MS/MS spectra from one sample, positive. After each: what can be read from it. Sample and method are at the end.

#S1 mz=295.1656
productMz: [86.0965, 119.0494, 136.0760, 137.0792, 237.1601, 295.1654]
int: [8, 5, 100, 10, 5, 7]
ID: Main product ions: 136.0760 C8H10NO+, 86.0965 C5H12N+. H-Tyr-Leu-OH, CC(C)CC(NC(=O)C(N)Cc1ccc(O)cc1)C(=O)O or a close isomer (C15H22N2O4, [M+H]+). Likely class: Carboxylic acids and derivatives. Confidence 0.93. tR 1.7 min.
Candidates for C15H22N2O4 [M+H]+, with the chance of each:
  40% H-Tyr-Leu-OH, CC(C)CC(NC(=O)C(N)Cc1ccc(O)cc1)C(=O)O
  9% H-Tyr-Ile-OH, CCC(C)C(NC(=O)C(N)Cc1ccc(O)cc1)C(=O)O
  51% none of these

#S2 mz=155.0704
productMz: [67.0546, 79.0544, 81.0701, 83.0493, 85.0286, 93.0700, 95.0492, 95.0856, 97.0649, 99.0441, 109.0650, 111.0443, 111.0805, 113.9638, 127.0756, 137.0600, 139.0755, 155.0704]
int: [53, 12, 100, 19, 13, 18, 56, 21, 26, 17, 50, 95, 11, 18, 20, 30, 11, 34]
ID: Peaks explained: 111.0443 C6H7O2+, 95.0492 C6H7O+, 81.0701 C6H9+, 67.0546 C5H7+. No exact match. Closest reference: 2-(hydroxymethyl)benzoic acid, O=C(O)c1ccccc1CO ([M+H]+ 153.0546), shifted by +2.0157 (+H2). Likely C8H10O3, observed as [M+H]+. Treat the relationship as a lead only. tR 1.5 min.

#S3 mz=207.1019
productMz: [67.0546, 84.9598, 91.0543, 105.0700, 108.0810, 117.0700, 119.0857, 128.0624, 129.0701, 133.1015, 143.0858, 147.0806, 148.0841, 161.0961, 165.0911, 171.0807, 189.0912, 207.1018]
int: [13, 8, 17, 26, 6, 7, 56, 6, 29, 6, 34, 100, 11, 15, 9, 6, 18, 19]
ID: Ion formula C12H15O3+; adduct and structure open. Confidence 1.00. tR 1.6 min.

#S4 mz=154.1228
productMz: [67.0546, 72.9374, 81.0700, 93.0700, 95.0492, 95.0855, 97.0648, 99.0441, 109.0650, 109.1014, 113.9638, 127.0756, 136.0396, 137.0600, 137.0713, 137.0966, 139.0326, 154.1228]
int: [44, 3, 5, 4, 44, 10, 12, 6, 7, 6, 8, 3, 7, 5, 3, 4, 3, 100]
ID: Ion formula C9H16NO+; adduct and structure open. Confidence 0.98. tR 1.5 min.

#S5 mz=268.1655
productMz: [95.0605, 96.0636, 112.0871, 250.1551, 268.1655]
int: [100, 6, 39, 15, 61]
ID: Main product ions: 250.1551 C13H20N3O2+, 112.0871 C5H10N3+, 95.0605 C5H7N2+. Ion C13H22N3O3+, likely [M+H]+ of C13H21N3O3; structure open. Likely class: Fatty Acyls. Confidence 0.98. tR 1.4 min.
Candidates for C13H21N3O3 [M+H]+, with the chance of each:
  18% O=C(O)CCCCCCC(=O)NCCc1cnc[nH]1 (in silico)
  82% none of these

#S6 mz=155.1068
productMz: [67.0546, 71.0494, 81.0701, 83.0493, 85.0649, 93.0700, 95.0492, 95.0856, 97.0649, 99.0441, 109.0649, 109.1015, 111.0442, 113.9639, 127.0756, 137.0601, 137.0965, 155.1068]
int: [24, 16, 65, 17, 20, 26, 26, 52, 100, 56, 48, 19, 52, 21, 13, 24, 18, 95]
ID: Ion formula C9H15O2+; adduct and structure open. Confidence 1.00. tR 1.6 min.

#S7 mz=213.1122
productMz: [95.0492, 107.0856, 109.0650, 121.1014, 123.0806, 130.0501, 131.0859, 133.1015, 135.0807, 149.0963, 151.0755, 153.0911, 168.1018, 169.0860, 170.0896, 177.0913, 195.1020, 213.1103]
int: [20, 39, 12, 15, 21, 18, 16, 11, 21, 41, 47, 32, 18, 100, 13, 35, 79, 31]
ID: Ion formula C11H17O4+; adduct and structure open. Confidence 1.00. tR 1.5 min.

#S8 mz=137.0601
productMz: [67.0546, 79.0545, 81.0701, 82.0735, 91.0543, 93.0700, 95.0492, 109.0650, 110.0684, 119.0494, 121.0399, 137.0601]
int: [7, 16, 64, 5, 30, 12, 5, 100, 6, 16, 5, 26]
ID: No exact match. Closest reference: 4-Methylcatechol, Cc1ccc(O)c(O)c1 ([M+H]+ 125.0597), shifted by +12.0000 (+C). That gives C8H8O2 ([M+H]+). The scaffold is a hypothesis. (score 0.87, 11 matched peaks) Co-elutes with S2, which gives this ion as a fragment: possibly formed in the source. tR 1.5 min.

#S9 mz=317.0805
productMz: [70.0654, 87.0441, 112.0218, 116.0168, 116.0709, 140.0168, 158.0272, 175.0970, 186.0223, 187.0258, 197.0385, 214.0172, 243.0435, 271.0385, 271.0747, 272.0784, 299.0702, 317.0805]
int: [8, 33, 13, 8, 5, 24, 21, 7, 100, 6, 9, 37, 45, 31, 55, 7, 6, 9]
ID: Ion C12H17N2O6S+, likely [M+H]+ of C12H16N2O6S; structure open. Confidence 0.92. tR 1.7 min.

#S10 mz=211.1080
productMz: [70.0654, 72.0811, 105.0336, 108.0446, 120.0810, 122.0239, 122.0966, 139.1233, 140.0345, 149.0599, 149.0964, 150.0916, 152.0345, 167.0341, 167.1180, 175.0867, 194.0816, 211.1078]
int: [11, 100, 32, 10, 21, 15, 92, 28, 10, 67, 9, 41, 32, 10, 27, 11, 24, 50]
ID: Ion C10H15N2O3+, likely [M+H]+ of C10H14N2O3; structure open. Confidence 0.93. tR 1.6 min.
Candidates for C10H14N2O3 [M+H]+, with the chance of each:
  15% NCCCCn1c(C=O)ccc1C(=O)O (in silico)
  85% none of these

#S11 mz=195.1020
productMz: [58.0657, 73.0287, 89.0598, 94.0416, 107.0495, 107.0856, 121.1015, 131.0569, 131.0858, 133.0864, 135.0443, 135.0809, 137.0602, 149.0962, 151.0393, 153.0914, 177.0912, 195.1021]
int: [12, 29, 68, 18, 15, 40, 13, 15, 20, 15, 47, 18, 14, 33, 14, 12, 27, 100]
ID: Ion formula C11H15O3+; adduct and structure open. Confidence 1.00. tR 1.5 min.

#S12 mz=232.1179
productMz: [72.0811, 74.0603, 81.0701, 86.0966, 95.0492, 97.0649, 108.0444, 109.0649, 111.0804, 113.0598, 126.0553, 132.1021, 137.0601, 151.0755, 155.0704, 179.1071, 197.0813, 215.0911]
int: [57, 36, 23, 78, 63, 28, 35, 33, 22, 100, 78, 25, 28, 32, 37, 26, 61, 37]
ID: Assigned ions: 197.0813 C10H13O4+, 155.0704 C8H11O3+, 113.0598 C6H9O2+, 95.0492 C6H7O+. Ion formula C10H18NO5+; adduct and structure open. Confidence 0.99. tR 1.4 min.

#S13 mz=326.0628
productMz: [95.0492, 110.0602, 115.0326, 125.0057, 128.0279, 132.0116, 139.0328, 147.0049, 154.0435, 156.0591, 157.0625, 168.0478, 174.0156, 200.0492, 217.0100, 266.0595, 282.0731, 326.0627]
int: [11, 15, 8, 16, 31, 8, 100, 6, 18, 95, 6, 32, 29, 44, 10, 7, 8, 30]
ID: Ion C13H16N3O3S2+, likely [M+H]+ of C13H15N3O3S2; structure open. Confidence 0.95. tR 1.5 min.

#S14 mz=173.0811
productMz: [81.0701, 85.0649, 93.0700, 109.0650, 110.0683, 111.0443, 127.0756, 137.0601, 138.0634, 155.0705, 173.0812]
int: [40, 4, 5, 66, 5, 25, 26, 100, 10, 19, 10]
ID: Ion formula C8H13O4+; adduct and structure open. Confidence 1.00. tR 1.5 min.

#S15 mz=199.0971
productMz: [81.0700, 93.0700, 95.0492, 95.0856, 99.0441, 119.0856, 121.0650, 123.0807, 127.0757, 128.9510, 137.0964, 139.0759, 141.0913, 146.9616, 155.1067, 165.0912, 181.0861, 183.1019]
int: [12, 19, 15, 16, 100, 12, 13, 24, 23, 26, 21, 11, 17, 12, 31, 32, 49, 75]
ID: Ion C10H15O4+, likely [M+H]+ of C10H14O4; structure open. Confidence 0.92. tR 1.7 min.

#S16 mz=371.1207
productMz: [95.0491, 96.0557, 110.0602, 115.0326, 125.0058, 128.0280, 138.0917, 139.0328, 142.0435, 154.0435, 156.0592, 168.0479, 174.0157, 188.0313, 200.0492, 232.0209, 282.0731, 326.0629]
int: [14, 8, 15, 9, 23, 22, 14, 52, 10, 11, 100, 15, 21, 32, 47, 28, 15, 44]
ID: Ion C15H23N4O3S2+, likely [M+H]+ of C15H22N4O3S2; structure open. Confidence 0.98. tR 1.4 min.

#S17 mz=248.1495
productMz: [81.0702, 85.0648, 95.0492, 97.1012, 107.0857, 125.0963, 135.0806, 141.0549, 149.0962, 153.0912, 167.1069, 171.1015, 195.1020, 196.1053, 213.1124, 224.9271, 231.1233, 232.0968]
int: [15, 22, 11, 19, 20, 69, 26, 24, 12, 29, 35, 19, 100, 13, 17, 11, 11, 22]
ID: Ion C11H22NO5+, likely [M+NH4]+ of C11H18O5; structure open. Confidence 0.96. tR 1.5 min.

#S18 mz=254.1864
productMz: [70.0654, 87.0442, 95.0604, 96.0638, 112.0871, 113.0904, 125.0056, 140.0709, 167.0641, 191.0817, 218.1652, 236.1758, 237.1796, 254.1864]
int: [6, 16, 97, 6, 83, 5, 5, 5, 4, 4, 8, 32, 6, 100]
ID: Ion C13H24N3O2+, likely [M+H]+ of C13H23N3O2; structure open. Confidence 0.95. tR 1.4 min.
Candidates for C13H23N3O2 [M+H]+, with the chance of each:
  13% CCCCCC(O)CC(=O)NCCc1cnc[nH]1 (in silico)
  87% none of these

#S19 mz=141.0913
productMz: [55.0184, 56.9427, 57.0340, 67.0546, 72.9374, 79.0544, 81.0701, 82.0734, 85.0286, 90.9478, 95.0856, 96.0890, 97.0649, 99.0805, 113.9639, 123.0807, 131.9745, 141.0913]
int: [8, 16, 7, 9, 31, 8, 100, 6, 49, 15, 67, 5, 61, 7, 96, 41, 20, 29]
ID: Peaks explained: 123.0807 C8H11O+, 97.0649 C6H9O+, 95.0856 C7H11+, 85.0286 C4H5O2+, 81.0701 C6H9+, 67.0546 C5H7+. Ion formula C8H13O2+; adduct and structure open. Confidence 1.00. tR 1.5 min.

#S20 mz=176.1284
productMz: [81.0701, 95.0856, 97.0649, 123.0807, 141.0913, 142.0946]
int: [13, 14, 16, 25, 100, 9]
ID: Ion C8H18NO3+, likely [M+NH4]+ of C8H14O3; structure open. Confidence 0.92. tR 1.5 min.

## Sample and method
Organism or sample type: Homo sapiens
Mass spectrometer: Q Exactive
Study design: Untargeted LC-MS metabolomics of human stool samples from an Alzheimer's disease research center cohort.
This injection: material: stool
Project: U19 Stanford ADRC Samples
